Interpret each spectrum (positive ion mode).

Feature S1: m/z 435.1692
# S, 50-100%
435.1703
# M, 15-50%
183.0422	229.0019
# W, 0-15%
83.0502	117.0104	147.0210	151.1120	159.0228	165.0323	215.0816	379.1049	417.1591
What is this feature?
C19H33O7P2+; most likely C19H32O7P2 as [M+H]+. No structure assigned. Retention time: 112 s.
Annotated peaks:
- 147.0210 = C5H8O3P+
- 165.0323 = C5H10O4P+
- 229.0019 = C5H11O6P2+
- 417.1591 = C19H31O6P2+
- 435.1703 = precursor
Chance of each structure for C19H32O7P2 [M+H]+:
- CC(C)(C)c1ccc(OP2OCC(CO)(COP(O)O)CO2)c(C(C)(C)C)c1 (in silico): 0.20
- not listed: 0.80

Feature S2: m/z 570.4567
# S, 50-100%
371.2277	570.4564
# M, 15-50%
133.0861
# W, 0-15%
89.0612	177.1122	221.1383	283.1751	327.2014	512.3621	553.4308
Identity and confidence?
C29H64NO9+; most likely C29H60O9 as [M+NH4]+. No structure assigned. Retention time: 113 s.
Annotated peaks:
- 133.0861 = C6H13O3+
- 177.1122 = C8H17O4+
- 221.1383 = C10H21O5+
- 327.2014 = C14H31O8+
- 371.2277 = C16H35O9+
- 553.4308 = C29H61O9+
- 570.4564 = precursor
Chance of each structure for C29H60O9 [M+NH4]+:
- CCCCCCCCCCCC(C)OCCOCCOCCOCCOCCOCCOCCOCCO: 0.23
- CCCCCCCCCCCCCOCCOCCOCCOCCOCCOCCOCCOCCO: 0.06
- CCCCCCC(CCCCCC)OCCOCCOCCOCCOCCOCCOCCOCCO (in silico): 0.03
- not listed: 0.68

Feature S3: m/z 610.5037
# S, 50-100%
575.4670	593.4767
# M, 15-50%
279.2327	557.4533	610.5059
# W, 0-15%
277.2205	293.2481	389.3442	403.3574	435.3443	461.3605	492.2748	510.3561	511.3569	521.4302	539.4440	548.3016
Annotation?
C36H68NO6+; most likely C36H64O6 as [M+NH4]+. No structure assigned. Retention time: 115 s.
Annotated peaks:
- 279.2327 = C18H31O2+
- 389.3442 = C26H45O2+
- 403.3574 = C27H47O2+
- 539.4440 = C36H59O3+
- 575.4670 = C36H63O5+
- 593.4767 = C36H65O6+
- 610.5059 = precursor

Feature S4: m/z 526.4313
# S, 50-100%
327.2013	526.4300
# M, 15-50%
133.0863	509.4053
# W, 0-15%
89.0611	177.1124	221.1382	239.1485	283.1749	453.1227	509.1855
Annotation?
C27H60NO8+; most likely C27H56O8 as [M+NH4]+. No structure assigned. Likely class: Organooxygen compounds. Retention time: 117 s.
Annotated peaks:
- 239.1485 = C10H23O6+
- 283.1749 = C12H27O7+
- 327.2013 = C14H31O8+
- 509.4053 = C27H57O8+
- 526.4300 = precursor

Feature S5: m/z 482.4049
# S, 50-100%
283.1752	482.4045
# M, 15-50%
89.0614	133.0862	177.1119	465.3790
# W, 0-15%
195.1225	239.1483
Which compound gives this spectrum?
C25H56NO7+; most likely C25H52O7 as [M+NH4]+. No structure assigned. Retention time: 122 s.
Annotated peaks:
- 195.1225 = C8H19O5+
- 239.1483 = C10H23O6+
- 283.1752 = C12H27O7+
- 465.3790 = C25H53O7+
- 482.4045 = precursor
Chance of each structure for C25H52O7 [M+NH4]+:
- CCCCCCCCCCCCCOCCOCCOCCOCCOCCOCCO: 0.22
- CCCCCCCCCCCC(C)OCCOCCOCCOCCOCCOCCO (in silico): 0.10
- not listed: 0.68

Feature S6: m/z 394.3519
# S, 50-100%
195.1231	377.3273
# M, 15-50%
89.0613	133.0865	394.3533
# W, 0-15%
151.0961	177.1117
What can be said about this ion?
C21H48NO5+; most likely C21H44O5 as [M+NH4]+. No structure assigned. Likely class: Organooxygen compounds. Retention time: 127 s.
Annotated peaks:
- 151.0961 = C6H15O4+
- 195.1231 = C8H19O5+
- 377.3273 = C21H45O5+
- 394.3533 = precursor
Chance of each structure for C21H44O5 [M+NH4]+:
- 2-[2-[2-(2-tridecoxyethoxy)ethoxy]ethoxy]ethanol, CCCCCCCCCCCCCOCCOCCOCCOCCO: 0.26
- 2-[2-[2-[2-(11-methyldodecoxy)ethoxy]ethoxy]ethoxy]ethanol, CC(C)CCCCCCCCCCOCCOCCOCCOCCO: 0.03
- not listed: 0.71

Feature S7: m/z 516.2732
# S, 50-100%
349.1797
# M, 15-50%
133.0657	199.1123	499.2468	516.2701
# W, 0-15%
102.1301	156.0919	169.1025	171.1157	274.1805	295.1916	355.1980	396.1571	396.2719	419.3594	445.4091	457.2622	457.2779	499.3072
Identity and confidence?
Not annotated. Retention time: 130 s.

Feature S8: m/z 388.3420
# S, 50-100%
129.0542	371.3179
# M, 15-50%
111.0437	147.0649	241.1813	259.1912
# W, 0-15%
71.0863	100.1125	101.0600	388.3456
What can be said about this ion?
Composition C22H46NO4+; not identified further. Retention time: 137 s.
Annotated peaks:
- 71.0863 = C5H11+
- 101.0600 = C5H9O2+
- 111.0437 = C6H7O2+
- 129.0542 = C6H9O3+
- 147.0649 = C6H11O4+
- 259.1912 = C14H27O4+
- 371.3179 = C22H43O4+
- 388.3456 = precursor

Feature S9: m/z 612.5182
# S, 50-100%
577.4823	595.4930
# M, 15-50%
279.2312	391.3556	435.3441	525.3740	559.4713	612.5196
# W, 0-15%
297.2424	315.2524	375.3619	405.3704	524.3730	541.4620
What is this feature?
C36H70NO6+; most likely C36H66O6 as [M+NH4]+. No structure assigned. Retention time: 138 s.
Annotated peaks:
- 279.2312 = C18H31O2+
- 297.2424 = C18H33O3+
- 315.2524 = C18H35O4+
- 375.3619 = C26H47O+
- 391.3556 = C26H47O2+
- 541.4620 = C36H61O3+
- 559.4713 = C36H63O4+
- 577.4823 = C36H65O5+
- 595.4930 = C36H67O6+
- 612.5196 = precursor

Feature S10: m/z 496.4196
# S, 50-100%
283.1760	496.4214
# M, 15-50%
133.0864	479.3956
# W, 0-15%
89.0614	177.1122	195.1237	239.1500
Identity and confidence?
C26H58NO7+; most likely C26H54O7 as [M+NH4]+. No structure assigned. Retention time: 146 s.
Annotated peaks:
- 283.1760 = C12H27O7+
- 479.3956 = C26H55O7+
- 496.4214 = precursor
Chance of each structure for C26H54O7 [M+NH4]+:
- 3,6,9,12,15,18-Hexaoxadotriacontan-1-ol, CCCCCCCCCCCCCCOCCOCCOCCOCCOCCOCCO: 0.30
- CCCCCCCCCCCCC(C)OCCOCCOCCOCCOCCOCCO (in silico): 0.07
- not listed: 0.63

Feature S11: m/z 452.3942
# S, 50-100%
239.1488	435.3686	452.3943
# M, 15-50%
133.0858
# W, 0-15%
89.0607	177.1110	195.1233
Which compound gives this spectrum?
C24H54NO6+; most likely C24H50O6 as [M+NH4]+. No structure assigned. Retention time: 153 s.
Annotated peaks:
- 239.1488 = C10H23O6+
- 435.3686 = C24H51O6+
- 452.3943 = precursor
Chance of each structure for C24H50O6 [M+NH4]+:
- CCCCCCCCCCCCCCOCCOCCOCCOCCOCCO: 0.43
- CCCCCCCCCCCCC(C)OCCOCCOCCOCCOCCO (in silico): 0.05
- not listed: 0.52

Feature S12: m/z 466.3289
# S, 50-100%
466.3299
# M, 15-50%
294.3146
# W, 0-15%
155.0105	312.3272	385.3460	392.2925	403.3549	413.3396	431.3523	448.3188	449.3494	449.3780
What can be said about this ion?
C23H49NO6P+; most likely C23H48NO6P as [M+H]+. No structure assigned. Retention time: 168 s.
Annotated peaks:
- 155.0105 = C3H8O5P+
- 294.3146 = C20H40N+
- 312.3272 = C20H42NO+
- 392.2925 = C20H43NO4P+
- 448.3188 = C23H47NO5P+
- 466.3299 = precursor

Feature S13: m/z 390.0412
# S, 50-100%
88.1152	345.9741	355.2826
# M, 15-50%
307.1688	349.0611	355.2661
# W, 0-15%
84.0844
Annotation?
Unknown. Retention time: 170 s.

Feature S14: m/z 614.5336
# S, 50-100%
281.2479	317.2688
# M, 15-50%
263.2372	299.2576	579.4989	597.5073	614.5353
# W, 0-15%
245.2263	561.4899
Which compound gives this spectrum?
C36H72NO6+; most likely C36H68O6 as [M+NH4]+. No structure assigned. Retention time: 171 s.
Annotated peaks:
- 245.2263 = C18H29+
- 263.2372 = C18H31O+
- 281.2479 = C18H33O2+
- 299.2576 = C18H35O3+
- 317.2688 = C18H37O4+
- 561.4899 = C36H65O4+
- 579.4989 = C36H67O5+
- 597.5073 = C36H69O6+
- 614.5353 = precursor

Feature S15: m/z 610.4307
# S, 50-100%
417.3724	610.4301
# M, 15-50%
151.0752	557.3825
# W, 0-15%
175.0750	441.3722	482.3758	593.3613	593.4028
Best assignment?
C34H60NO8+; most likely C34H56O8 as [M+NH4]+. No structure assigned. Retention time: 184 s.
Annotated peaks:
- 151.0752 = C9H11O2+
- 417.3724 = C28H49O2+
- 441.3722 = C30H49O2+
- 482.3758 = C32H50O3+•
- 557.3825 = C34H53O6+
- 593.4028 = C34H57O8+
- 610.4301 = precursor
Chance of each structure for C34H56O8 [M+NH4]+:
- Cc1c(OC2OC(C(=O)O)C(O)C(O)C2O)cc2c(c1C)OC(C)(CCCC(C)CCCC(C)CCCC(C)C)CC2 (in silico): 0.19
- not listed: 0.81

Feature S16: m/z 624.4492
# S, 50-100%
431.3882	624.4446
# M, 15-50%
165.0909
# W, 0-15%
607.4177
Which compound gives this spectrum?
C35H62NO8+; most likely C35H58O8 as [M+NH4]+. No structure assigned. Likely class: Prenol lipids. Retention time: 194 s.
Annotated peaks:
- 165.0909 = C10H13O2+
- 431.3882 = C29H51O2+
- 624.4446 = precursor
Chance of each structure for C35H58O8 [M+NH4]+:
- Cc1c(C)c2c(c(C)c1OC1OC(C(=O)O)C(O)C(O)C1O)CCC(C)(CCCC(C)CCCC(C)CCCC(C)C)O2 (in silico): 0.23
- not listed: 0.77

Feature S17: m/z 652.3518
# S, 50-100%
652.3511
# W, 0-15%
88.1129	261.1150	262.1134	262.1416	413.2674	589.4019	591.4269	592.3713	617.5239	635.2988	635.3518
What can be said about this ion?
Unknown. Retention time: 205 s.

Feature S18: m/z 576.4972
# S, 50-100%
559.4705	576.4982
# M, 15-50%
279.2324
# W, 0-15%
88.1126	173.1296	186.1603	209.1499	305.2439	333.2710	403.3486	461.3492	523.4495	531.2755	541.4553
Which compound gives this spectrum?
C36H66NO4+; most likely C36H62O4 as [M+NH4]+. No structure assigned. Retention time: 219 s.
Annotated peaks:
- 279.2324 = C18H31O2+
- 523.4495 = C36H59O2+
- 559.4705 = C36H63O4+
- 576.4982 = precursor

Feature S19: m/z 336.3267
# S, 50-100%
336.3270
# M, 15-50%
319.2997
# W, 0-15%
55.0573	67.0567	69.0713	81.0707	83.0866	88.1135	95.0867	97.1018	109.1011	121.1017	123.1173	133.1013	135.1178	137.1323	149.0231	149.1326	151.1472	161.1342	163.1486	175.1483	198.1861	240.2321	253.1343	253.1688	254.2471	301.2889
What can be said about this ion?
Composition C22H42NO+; not identified further. Retention time: 226 s.
Annotated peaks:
- 81.0707 = C6H9+
- 83.0866 = C6H11+
- 95.0867 = C7H11+
- 97.1018 = C7H13+
- 109.1011 = C8H13+
- 121.1017 = C9H13+
- 123.1173 = C9H15+
- 133.1013 = C10H13+
- 135.1178 = C10H15+
- 175.1483 = C13H19+
- 254.2471 = C16H32NO+
- 301.2889 = C22H37+
- 319.2997 = C22H39O+
- 336.3270 = precursor

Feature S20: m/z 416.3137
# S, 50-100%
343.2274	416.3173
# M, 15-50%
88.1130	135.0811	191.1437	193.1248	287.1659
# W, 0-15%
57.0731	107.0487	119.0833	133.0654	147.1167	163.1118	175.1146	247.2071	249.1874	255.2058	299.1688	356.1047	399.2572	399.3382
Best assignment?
Composition C26H42NO3+; not identified further. Retention time: 255 s.
Annotated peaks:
- 107.0487 = C7H7O+
- 135.0811 = C9H11O+
- 147.1167 = C11H15+
- 163.1118 = C11H15O+
- 191.1437 = C13H19O+
- 247.2071 = C17H27O+
- 287.1659 = C18H23O3+
- 343.2274 = C22H31O3+
- 416.3173 = precursor

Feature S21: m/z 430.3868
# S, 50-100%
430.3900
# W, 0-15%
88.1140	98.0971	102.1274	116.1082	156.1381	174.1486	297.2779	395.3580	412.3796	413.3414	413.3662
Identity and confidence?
C25H52NO4+; most likely C25H51NO4 as [M+H]+. No structure assigned. Retention time: 256 s.
Annotated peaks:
- 98.0971 = C6H12N+
- 102.1274 = C6H16N+
- 116.1082 = C6H14NO+
- 156.1381 = C9H18NO+
- 174.1486 = C9H20NO2+
- 297.2779 = C19H37O2+
- 412.3796 = C25H50NO3+
- 430.3900 = precursor
Chance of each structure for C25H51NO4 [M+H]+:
- CCCCCCCCCCCCCCCC(=O)OC(C)CN(CC(C)O)CC(C)O (in silico): 0.17
- not listed: 0.83

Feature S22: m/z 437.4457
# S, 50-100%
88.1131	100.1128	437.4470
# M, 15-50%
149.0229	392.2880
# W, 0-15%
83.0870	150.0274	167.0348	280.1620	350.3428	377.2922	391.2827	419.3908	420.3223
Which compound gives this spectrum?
C28H57N2O+; most likely C28H56N2O as [M+H]+. No structure assigned. Retention time: 266 s.
Annotated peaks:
- 88.1131 = C5H14N+
- 100.1128 = C6H14N+
- 350.3428 = C23H44NO+
- 437.4470 = precursor

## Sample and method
Species: Homo sapiens
Material: plasma
Clinical group: healthy control
Method: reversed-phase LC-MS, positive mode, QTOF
Treatment: peak exercise
Study: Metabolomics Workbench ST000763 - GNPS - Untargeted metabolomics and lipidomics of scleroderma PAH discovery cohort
